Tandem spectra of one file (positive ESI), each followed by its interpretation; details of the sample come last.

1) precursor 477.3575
VERY STRONG (> 50 %): [137.0598 [C8H9O2+]]
STRONG (20–50 %): [57.0704 [C4H9+] 71.0859 [C5H11+] 79.0544 [C6H7+] 81.0701 [C6H9+] 95.0857 [C7H11+] 109.0650 [C7H9O+] 477.3586 [C29H49O5+ (precursor)]]
MEDIUM (5–20 %): [67.0548 [C5H7+] 69.0704 [C5H9+] 81.0337 [C5H5O+] 83.0857 [C6H11+] 85.1014 [C6H13+] 86.0966 91.0545 [C7H7+] 97.1014 [C7H13+] 109.1012 [C8H13+] 138.0627 341.3045 [C21H41O3+] 437.3036]
WEAK (≤ 5 %): [193.0868 [C11H13O3+]]
ID: Level 4: C29H49O5+. Retention time: 7.1 min.

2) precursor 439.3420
VERY STRONG (> 50 %): [71.0495 [C4H7O+] 99.0442 [C5H7O2+] 439.3441 [C26H47O5+ (precursor)]]
STRONG (20–50 %): [57.0705 [C4H9+] 71.0859 [C5H11+] 81.0701 [C6H9+] 85.1014 [C6H13+] 95.0858 [C7H11+] 109.1011 [C8H13+]]
MEDIUM (5–20 %): [67.0547 [C5H7+] 69.0704 [C5H9+] 83.0859 [C6H11+] 97.1014 [C7H13+] 111.1169 [C8H15+] 123.1169 [C9H15+] 395.3168 [C24H43O4+ (loss of C2H4O)]]
ID: Ion formula C26H47O5+; adduct and structure open. May be an in-source fragment. (p = 0.97). Retention time: 7.1 min.

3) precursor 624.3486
VERY STRONG (> 50 %): [71.0495 [C4H7O+] 439.3424 [C26H47O5+]]
STRONG (20–50 %): [57.0704 [C4H9+] 71.0859 [C5H11+] 99.0442 [C5H7O2+]]
MEDIUM (5–20 %): [69.0703 [C5H9+] 81.0701 [C6H9+] 83.0857 [C6H11+] 85.1014 [C6H13+] 95.0856 [C7H11+] 97.1013 [C7H13+] 109.1012 [C8H13+] 125.0598 [C7H9O2+] 143.0706 [C7H11O3+] 155.0106 [C3H8O5P+] 168.0658 [C8H10NO3+] 173.0810 [C8H13O4+] 184.0734 [C5H15NO4P+] 341.3067 395.3159 [C24H43O4+] 440.3461 483.3673 [C28H51O6+]]
ID: Ion formula C29H55NO11P+; adduct and structure open. (p = 0.98). Retention time: 7.2 min.

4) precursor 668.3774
VERY STRONG (> 50 %): [143.0705 [C7H11O3+] 483.3683 [C28H51O6+]]
STRONG (20–50 %): [57.0704 [C4H9+] 69.0703 [C5H9+] 71.0859 [C5H11+] 125.0598 [C7H9O2+]]
MEDIUM (5–20 %): [79.0546 [C6H7+] 81.0701 [C6H9+] 83.0857 [C6H11+] 85.1014 [C6H13+] 95.0856 [C7H11+] 97.0651 [C6H9O+] 97.1012 [C7H13+] 109.1013 [C8H13+] 161.0811 [C7H13O4+] 184.0737 [C5H15NO4P+] 199.0970 [C10H15O4+] 341.3056 [C21H41O3+] 484.3719]
WEAK (≤ 5 %): [88.0397 [C3H6NO2+] 212.0921 [C10H14NO4+] 217.1076 [C10H17O5+]]
ID: Ion formula C31H59NO12P+; adduct and structure open. Likely class: Glycerophospholipids. (p = 0.97). Retention time: 7.2 min.

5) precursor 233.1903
VERY STRONG (> 50 %): [233.1907 [C16H25O+ (precursor)]]
STRONG (20–50 %): [121.1010 [C9H13+] 135.1169 [C10H15+ (loss of C6H10O)] 215.1796 [C16H23+ (loss of H2O)]]
MEDIUM (5–20 %): [67.0547 [C5H7+] 79.0543 [C6H7+] 81.0703 [C6H9+] 91.0542 [C7H7+] 93.0701 [C7H9+] 95.0856 [C7H11+] 107.0856 [C8H11+] 109.1013 [C8H13+] 131.0858 [C10H11+] 133.1015 [C10H13+] 149.0962 [C10H13O+ (loss of C6H12)] 149.1329 [C11H17+ (loss of C5H8O)] 159.1166 [C12H15+ (loss of C4H10O)]]
WEAK (≤ 5 %): [69.0702 [C5H9+] 84.9597 163.1122 [C11H15O+ (loss of C5H10)] 194.9116 205.1948 [C15H25+ (loss of CO)]]
ID: Ion formula C16H25O+; adduct and structure open. (p = 1.00). Retention time: 7.2 min.

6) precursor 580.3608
VERY STRONG (> 50 %): [71.0495 [C4H7O+] 439.3426 [C26H47O5+]]
STRONG (20–50 %): [57.0704 [C4H9+] 95.0856 [C7H11+] 99.0443 [C5H7O2+]]
MEDIUM (5–20 %): [71.0859 [C5H11+] 81.0701 [C6H9+] 83.0859 [C6H11+] 85.1011 [C6H13+] 109.1013 [C8H13+] 184.0743 [C5H15NO4P+] 395.3181 440.3453]
WEAK (≤ 5 %): [69.0703 [C5H9+] 215.1292 216.1314]
ID: Ion formula C28H55NO9P+; adduct and structure open. Likely class: Glycerophospholipids. (p = 1.00). Retention time: 7.2 min.

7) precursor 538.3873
VERY STRONG (> 50 %): [104.1072 [C5H14NO+] 184.0735 [C5H15NO4P+]]
STRONG (20–50 %): [86.0967 [C5H12N+]]
MEDIUM (5–20 %): [125.0002 [C2H6O4P+] 538.3874 [C27H57NO7P+ (precursor)]]
ID: Lipid: LPC 19:0 (C27H56NO7P, [M+H]+). Retention time: 7.2 min.

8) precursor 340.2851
VERY STRONG (> 50 %): [340.2852 [C20H38NO3+ (precursor)]]
STRONG (20–50 %): [60.0449 [C2H6NO+] 298.2743 [C18H36NO2+ (loss of C2H2O)]]
MEDIUM (5–20 %): [55.0548 [C4H7+] 57.0704 [C4H9+] 67.0546 [C5H7+] 69.0703 [C5H9+] 81.0701 [C6H9+] 83.0857 [C6H11+] 95.0856 [C7H11+] 97.1013 [C7H13+] 107.0855 [C8H11+] 109.1014 [C8H13+] 142.1593 [C9H20N+] 147.1171 [C11H15+] 263.2371 [C18H31O+ (loss of C2H7NO2)] 280.2635 [C18H34NO+ (loss of C2H4O2)] 322.2747 [C20H36NO2+ (loss of H2O)]]
WEAK (≤ 5 %): [93.0700 [C7H9+] 111.1169 [C8H15+] 119.0857 [C9H11+] 123.1169 [C9H15+]]
ID: Likely formula C20H37NO3 ([M+H]+, ion C20H38NO3+). (p = 0.80). Retention time: 7.2 min.

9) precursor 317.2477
VERY STRONG (> 50 %): [317.2480 [C21H33O2+ (precursor)]]
STRONG (20–50 %): [81.0702 [C6H9+] 105.0700 [C8H9+] 119.0857 [C9H11+] 131.0861 [C10H11+] 145.1011 [C11H13+] 285.2209 [C20H29O+ (loss of CH4O)]]
MEDIUM (5–20 %): [67.0547 [C5H7+] 91.0546 [C7H7+] 93.0699 [C7H9+] 95.0856 [C7H11+] 117.0700 [C9H9+] 133.1016 [C10H13+] 157.1014 [C12H13+] 159.1175 [C12H15+] 173.1326 [C13H17+] 175.1484 [C13H19+] 183.1173 187.1484 [C14H19+] 201.1274 [C14H17O+] 201.1643 [C15H21+] 267.2104 [C20H27+ (loss of CH6O2)]]
ID: Ion formula C21H33O2+; adduct and structure open. (p = 1.00). Retention time: 7.2 min.

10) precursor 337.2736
VERY STRONG (> 50 %): [81.0701 [C6H9+] 95.0856 [C7H11+] 337.2737 [C21H37O3+ (precursor)]]
STRONG (20–50 %): [67.0546 [C5H7+] 69.0703 [C5H9+] 83.0857 [C6H11+] 109.1013 [C8H13+]]
MEDIUM (5–20 %): [55.0548 [C4H7+] 57.0340 [C3H5O+] 79.0545 [C6H7+] 93.0700 [C7H9+] 97.1013 [C7H13+] 107.0856 [C8H11+] 119.0855 [C9H11+] 121.1012 [C9H13+] 123.1169 [C9H15+] 133.1013 [C10H13+] 135.1169 [C10H15+] 147.1170 [C11H15+] 149.1327 [C11H17+] 245.2263 [C18H29+ (loss of C3H8O3)] 263.2369 [C18H31O+ (loss of C3H6O2)]]
ID: Ion formula C21H37O3+; adduct and structure open. (p = 1.00). Retention time: 7.3 min.

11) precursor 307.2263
VERY STRONG (> 50 %): [81.0701 [C6H9+] 95.0856 [C7H11+] 123.0804 [C8H11O+] 125.0962 [C8H13O+] 137.0962 [C9H13O+] 275.2004 [C18H27O2+ (loss of CH4O)] 307.2262 [C19H31O3+ (precursor)]]
STRONG (20–50 %): [55.0184 [C3H3O+] 55.0548 [C4H7+] 67.0546 [C5H7+] 83.0857 [C6H11+] 93.0700 [C7H9+] 95.0492 [C6H7O+] 107.0856 [C8H11+] 109.1013 [C8H13+] 119.0855 [C9H11+] 121.1013 [C9H13+] 131.0855 [C10H11+] 133.1013 [C10H13+] 149.0961 [C10H13O+] 151.1118 [C10H15O+] 163.1117 [C11H15O+]]
ID: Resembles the [M+H-H2O]+ spectrum of FA 18:3;O2 (m/z 293.2111); the precursor differs by +CH2. That gives C19H31O3+. Probably one more CH2 (methylated form or homolog); the site is not known. The formula is firmer than the structure. Retention time: 7.3 min.

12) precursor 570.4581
VERY STRONG (> 50 %): [89.0598 [C4H9O2+] 133.0860 [C6H13O3+]]
MEDIUM (5–20 %): [177.1123 [C8H17O4+] 371.2279 [C16H35O9+]]
ID: Likely formula C29H60O9 ([M+NH4]+, ion C29H64NO9+). Likely class: Organooxygen compounds. (p = 0.96). Retention time: 7.4 min.
Candidates for C29H60O9 [M+NH4]+, with the chance of each: 26% CCCCCCCCCCCC(C)OCCOCCOCCOCCOCCOCCOCCOCCO; 14% CCCCCCCCCCCCCOCCOCCOCCOCCOCCOCCOCCOCCO; 4% CCCCCCCCCCC(CC)OCCOCCOCCOCCOCCOCCOCCOCCO (in silico); 3% CCCCCCC(CCCCCC)OCCOCCOCCOCCOCCOCCOCCOCCO (in silico); 53% none of these

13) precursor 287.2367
VERY STRONG (> 50 %): [287.2367 [C20H31O+ (precursor)]]
STRONG (20–50 %): [105.0699 [C8H9+] 131.0856 [C10H11+] 269.2262 [C20H29+ (loss of H2O)]]
MEDIUM (5–20 %): [57.0704 [C4H9+] 71.0859 [C5H11+] 91.0542 [C7H7+] 95.0856 [C7H11+] 117.0699 [C9H9+] 119.0856 [C9H11+] 129.0700 [C10H9+] 133.1012 [C10H13+] 145.1012 [C11H13+] 147.1170 [C11H15+] 157.1012 [C12H13+] 171.1169 [C13H15+] 175.1119 [C12H15O+] 185.1325 [C14H17+] 187.1481 [C14H19+] 189.1637 [C14H21+ (loss of C6H10O)] 199.1483 [C15H19+ (loss of C5H12O)] 203.1796 [C15H23+ (loss of C5H8O)]]
ID: Ion formula C20H31O+; adduct and structure open. (p = 1.00). Retention time: 7.4 min.

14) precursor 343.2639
VERY STRONG (> 50 %): [343.2631 [C23H35O2+ (precursor)]]
STRONG (20–50 %): [81.0700 [C6H9+] 117.0698 [C9H9+] 131.0856 [C10H11+] 159.1170 [C12H15+]]
MEDIUM (5–20 %): [57.0705 [C4H9+] 67.0547 [C5H7+] 69.0699 [C5H9+] 71.0143 91.0544 [C7H7+] 93.0698 [C7H9+] 95.0857 [C7H11+] 119.0860 [C9H11+] 135.1172 [C10H15+] 143.0852 [C11H11+] 145.1012 [C11H13+] 149.1326 [C11H17+] 157.1001 173.1326 [C13H17+] 187.1483 [C14H19+] 302.2575 311.2358]
ID: Ion formula C23H35O2+; adduct and structure open. (p = 1.00). Retention time: 7.4 min.

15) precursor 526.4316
VERY STRONG (> 50 %): [89.0598 133.0860]
STRONG (20–50 %): [327.2013 [C14H31O8+]]
MEDIUM (5–20 %): [177.1124]
WEAK (≤ 5 %): [341.3055]
ID: Likely formula C27H56O8 ([M+NH4]+, ion C27H60NO8+). (p = 0.99). Retention time: 7.4 min.
Candidates for C27H56O8 [M+NH4]+, with the chance of each: 19% CCCCCCCCCCCCCOCCOCCOCCOCCOCCOCCOCCO; 10% CCCCCCCCCCCC(C)OCCOCCOCCOCCOCCOCCOCCO (in silico); 71% none of these

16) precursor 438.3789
VERY STRONG (> 50 %): [89.0598 133.0860 239.1491 [C10H23O6+] 319.1944]
STRONG (20–50 %): [337.2050]
MEDIUM (5–20 %): [151.0966 [C6H15O4+] 177.1121 393.2319]
WEAK (≤ 5 %): [240.1531]
ID: Likely formula C23H48O6 ([M+NH4]+, ion C23H52NO6+). (p = 0.97). Retention time: 7.4 min.
Candidates for C23H48O6 [M+NH4]+, with the chance of each: 14% 2-[2-[2-[2-(2-tridecoxyethoxy)ethoxy]ethoxy]ethoxy]ethanol, CCCCCCCCCCCCCOCCOCCOCCOCCOCCO; 9% CCCCCCCCCCCC(C)OCCOCCOCCOCCOCCO (in silico); 3% CCCCCCCC(CCCCC)OCCOCCOCCOCCOCCO; 74% none of these

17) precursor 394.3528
VERY STRONG (> 50 %): [89.0598 133.0860 195.1228 [C8H19O5+]]
MEDIUM (5–20 %): [184.0736]
WEAK (≤ 5 %): [107.0704 [C4H11O3+] 177.1123]
ID: Likely formula C21H44O5 ([M+NH4]+, ion C21H48NO5+). (p = 0.98). Retention time: 7.4 min.
Candidates for C21H44O5 [M+NH4]+, with the chance of each: 13% 2-[2-[2-(2-tridecoxyethoxy)ethoxy]ethoxy]ethanol, CCCCCCCCCCCCCOCCOCCOCCOCCO; 6% 2-[2-[2-(2-tridecan-7-yloxyethoxy)ethoxy]ethoxy]ethanol, CCCCCCC(CCCCCC)OCCOCCOCCOCCO; 4% CCCCCCCCCCCC(C)OCCOCCOCCOCCO (in silico); 77% none of these

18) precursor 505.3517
VERY STRONG (> 50 %): [67.0546 [C5H7+] 81.0700 [C6H9+] 109.1012 [C8H13+] 179.1430 [C12H19O+] 277.2154 [C18H29O2+]]
STRONG (20–50 %): [71.0859 [C5H11+] 79.0547 [C6H7+] 93.0700 [C7H9+] 95.0854 [C7H11+] 99.0803 [C6H11O+] 135.1169 [C10H15+] 505.3499 [C30H49O6+ (precursor)]]
MEDIUM (5–20 %): [55.0547 [C4H7+] 69.0703 [C5H9+] 81.0337 [C5H5O+] 83.0858 [C6H11+] 86.0966 91.0543 [C7H7+] 107.0855 [C8H11+] 119.0854 [C9H11+] 121.1011 [C9H13+] 173.1172 [C9H17O3+]]
ID: Best formula C30H48O6 as [M+H]+; not identified further. Retention time: 7.5 min.

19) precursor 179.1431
VERY STRONG (> 50 %): [67.0546 [C5H7+] 81.0701 [C6H9+ (loss of C6H10O)] 95.0856 [C7H11+ (loss of C5H8O)] 179.1431 [C12H19O+ (precursor)]]
STRONG (20–50 %): [79.0545 [C6H7+] 83.0493 [C5H7O+ (loss of C7H12)] 91.0543 [C7H7+ (loss of C5H12O)] 93.0700 [C7H9+ (loss of C5H10O)] 97.0648 [C6H9O+ (loss of C6H10)] 105.0700 [C8H9+ (loss of C4H10O)] 119.0856 [C9H11+ (loss of C3H8O)] 133.1012 [C10H13+ (loss of C2H6O)] 161.1326 [C12H17+ (loss of H2O)]]
MEDIUM (5–20 %): [55.0548 [C4H7+] 69.0702 [C5H9+] 81.0337 [C5H5O+ (loss of C7H14)] 83.0857 [C6H11+ (loss of C6H8O)] 107.0856 [C8H11+ (loss of C4H8O)] 109.1013 [C8H13+ (loss of C4H6O)] 113.0961 [C7H13O+ (loss of C5H6)] 135.1169 [C10H15+ (loss of C2H4O)] 155.9748]
ID: Ion formula C12H19O+; adduct and structure open. (p = 0.99). Retention time: 7.5 min.

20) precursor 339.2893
VERY STRONG (> 50 %): [69.0703 [C5H9+] 339.2897 [C21H39O3+ (precursor)]]
STRONG (20–50 %): [67.0547 [C5H7+] 81.0702 [C6H9+] 83.0857 [C6H11+] 95.0856 [C7H11+] 97.1012 [C7H13+] 121.1010 [C9H13+]]
MEDIUM (5–20 %): [55.0548 [C4H7+] 57.0340 [C3H5O+] 57.0703 [C4H9+] 71.0860 [C5H11+] 93.0698 [C7H9+] 97.0650 [C6H9O+] 107.0856 [C8H11+] 109.1011 [C8H13+] 111.1169 [C8H15+] 123.1168 [C9H15+] 125.0961 [C8H13O+] 135.1172 [C10H15+] 149.1324 [C11H17+] 292.8369]
ID: Likely formula C21H40O4 ([M+H-H2O]+, ion C21H39O3+). Likely class: Glycerolipids. (p = 0.97). Retention time: 7.5 min.

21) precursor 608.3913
VERY STRONG (> 50 %): [81.0701 [C6H9+] 184.0735 [C5H15NO4P+] 467.3730 [C28H51O5+]]
STRONG (20–50 %): [95.0857 [C7H11+] 468.3766]
MEDIUM (5–20 %): [57.0705 [C4H9+] 71.0858 [C5H11+] 85.1016 [C6H13+] 86.0963 [C5H12N+] 97.1015 [C7H13+] 127.0754 [C7H11O2+] 170.1180 [C9H16NO2+] 401.1485 509.8227 534.5720 580.0969 598.9299]
WEAK (≤ 5 %): [156.0380]
ID: Ion formula C30H59NO9P+; adduct and structure open. (p = 0.97). Retention time: 7.5 min.

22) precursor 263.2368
VERY STRONG (> 50 %): [81.0701 [C6H9+] 95.0856 [C7H11+] 245.2264 [C18H29+ (loss of H2O)] 263.2369 [C18H31O+ (precursor)]]
STRONG (20–50 %): [67.0546 [C5H7+] 109.1013 [C8H13+] 121.1012 [C9H13+] 133.1013 [C10H13+] 147.1169 [C11H15+]]
MEDIUM (5–20 %): [57.0704 [C4H9+] 69.0703 [C5H9+] 71.0858 [C5H11+] 83.0857 [C6H11+] 93.0700 [C7H9+] 105.0700 [C8H9+] 107.0856 [C8H11+] 119.0856 [C9H11+] 123.1168 [C9H15+] 135.1169 [C10H15+] 149.1325 [C11H17+] 161.1327 [C12H17+] 175.1481 [C13H19+ (loss of C5H12O)]]
ID: Ion formula C18H31O+; adduct and structure open. (p = 1.00). Retention time: 7.5 min.

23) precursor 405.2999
VERY STRONG (> 50 %): [313.2522 [C22H33O+ (loss of C3H8O3)] 405.2998 [C25H41O4+ (precursor)]]
STRONG (20–50 %): [81.0701 [C6H9+] 93.0699 [C7H9+] 95.0856 [C7H11+] 109.1012 [C8H13+] 119.0857 [C9H11+] 121.1012 [C9H13+] 131.0854 [C10H11+] 133.1013 [C10H13+] 145.1012 [C11H13+] 147.1170 [C11H15+] 159.1169 [C12H15+] 161.1326 [C12H17+] 173.1323 [C13H17+] 175.1482 [C13H19+] 187.1485 [C14H19+] 201.1635 [C15H21+]]
MEDIUM (5–20 %): [105.0699 [C8H9+] 135.1169 [C10H15+] 215.1797 [C16H23+] 295.2407]
ID: Ion formula C25H41O4+; adduct and structure open. (p = 1.00). Retention time: 7.5 min.

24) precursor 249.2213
VERY STRONG (> 50 %): [249.2214 [C17H29O+ (precursor)]]
STRONG (20–50 %): [67.0546 [C5H7+] 69.0702 [C5H9+] 81.0337 [C5H5O+] 81.0701 [C6H9+] 93.0700 [C7H9+] 95.0492 [C6H7O+] 151.1119 [C10H15O+ (loss of C7H14)]]
MEDIUM (5–20 %): [55.0548 [C4H7+] 79.0545 [C6H7+] 83.0493 [C5H7O+] 95.0856 [C7H11+] 97.1012 [C7H13+] 105.0702 [C8H9+] 107.0857 [C8H11+] 109.0647 [C7H9O+] 109.1012 [C8H13+] 121.1016 [C9H13+] 123.1165 [C9H15+] 133.1011 [C10H13+] 165.1273 [C11H17O+ (loss of C6H12)] 231.2106 [C17H27+ (loss of H2O)]]
ID: Ion formula C17H29O+; adduct and structure open. (p = 1.00). Retention time: 7.5 min.

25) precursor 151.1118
VERY STRONG (> 50 %): [151.1119 [C10H15O+ (precursor)]]
STRONG (20–50 %): [81.0337 [C5H5O+ (loss of C5H10)]]
MEDIUM (5–20 %): [53.0391 [C4H5+ (loss of C6H10O)] 67.0547 [C5H7+ (loss of C5H8O)] 69.0702 [C5H9+ (loss of C5H6O)] 81.0701 [C6H9+ (loss of C4H6O)] 88.0043 95.0491 [C6H7O+ (loss of C4H8)] 95.0856 [C7H11+ (loss of C3H4O)] 146.9743]
WEAK (≤ 5 %): [69.0451 79.0545 [C6H7+ (loss of C4H8O)] 83.0492 [C5H7O+ (loss of C5H8)] 91.0542 [C7H7+ (loss of C3H8O)] 97.0096 105.0699 [C8H9+ (loss of C2H6O)] 109.0761 109.1011 [C8H13+ (loss of C2H2O)] 110.0715 111.0203 133.1012 [C10H13+ (loss of H2O)] 134.0713]
ID: Ion formula C10H15O+; adduct and structure open. (p = 1.00). Retention time: 7.5 min.

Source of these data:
Species: Mus musculus
Mass spectrometer: Q Exactive
Preparation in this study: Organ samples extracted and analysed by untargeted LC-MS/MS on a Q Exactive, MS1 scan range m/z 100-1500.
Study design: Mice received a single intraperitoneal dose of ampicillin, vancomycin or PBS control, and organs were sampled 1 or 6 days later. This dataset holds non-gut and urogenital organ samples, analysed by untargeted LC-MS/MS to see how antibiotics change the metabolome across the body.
Material: lung
Sex: female
Title: ABX 3D Mouse Plates 22-28
Tags: 3DMouse
MassIVE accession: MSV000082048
